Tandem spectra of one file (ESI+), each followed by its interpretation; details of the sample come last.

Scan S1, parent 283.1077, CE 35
283.1078  33 <C16H15N2O3+ precursor>; 241.0967  100 <C14H13N2O2+ loss of C2H2O>; 226.0735  37 <C13H10N2O2+•>; 213.1019  41 <C13H13N2O+ loss of C3H2O2>; 212.0941  35 <C13H12N2O+•>; 210.0914  19 <C14H12NO+ loss of C2H3NO2>; 201.8065  13; 198.0783  32 <C12H10N2O+•>;
186.7838  15; 122.0598  15 <C7H8NO+>; 113.8492  13; 89.0593  48; 67.0540  28 <C5H7+>; 55.0176  21 <C3H3O+>
Interpretation: Ion formula C16H15N2O3+; adduct and structure open. Elutes at 1.1 min.

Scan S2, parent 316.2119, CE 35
316.2109  8 <C16H30NO5+ precursor>; 231.9643  1; 216.1225  4 <C10H18NO4+>; 128.1066  4; 123.1164  22 <C9H15+>; 115.0385  7 <C5H7O3+>; 102.0910  100 <C5H12NO+>; 99.0437  2;
95.0852  4; 85.0645  1; 84.0804  8 <C5H10N+>; 81.0695  10 <C6H9+>; 67.0540  2; 64.9766  1; 62.0597  5 <C2H8NO+>; 58.0648  2;
57.0696  2
Interpretation: Likely formula C16H29NO5 ([M+H]+, ion C16H30NO5+). Class: Fatty Acyls. Elutes at 1.1 min.
Ranked candidates for C16H29NO5 [M+H]+: COC(=O)CCC(=O)OCCN1C(C)(C)CC(O)CC1(C)C (6%); CC1(C)CC(OC(=O)CCCC(=O)O)CC(C)(C)N1CCO (in silico) (3%); COC(=O)CCC(=O)OC1CC(C)(C)N(CCO)C(C)(C)C1 (in silico) (3%); other (88%)

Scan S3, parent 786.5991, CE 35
186.0775  5; 185.0765  14; 184.0732  100 <C5H15NO4P+>; 124.9996  9 <C2H6O4P+>; 98.9840  1; 87.0996  2; 86.0962  13 <C5H12N+>
Interpretation: Level 3: PC 36:2 | C44H84NO8P | [M+H]+. Sum composition; the individual chains are not resolved. Elutes at 1.1 min.

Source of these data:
Organism or sample type: Homo sapiens
Acquired on: Thermo Orbitrap Fusion Lumos Tribrid
Sample metadata: treatment: CD19 CAR T cell therapy; material: bone marrow serum; clinical group: leukemia, long-term responder to CD19 CAR T therapy; time: day 28 after CAR T infusion; method: HILIC positive; sample source: Bone marrow serum
Study: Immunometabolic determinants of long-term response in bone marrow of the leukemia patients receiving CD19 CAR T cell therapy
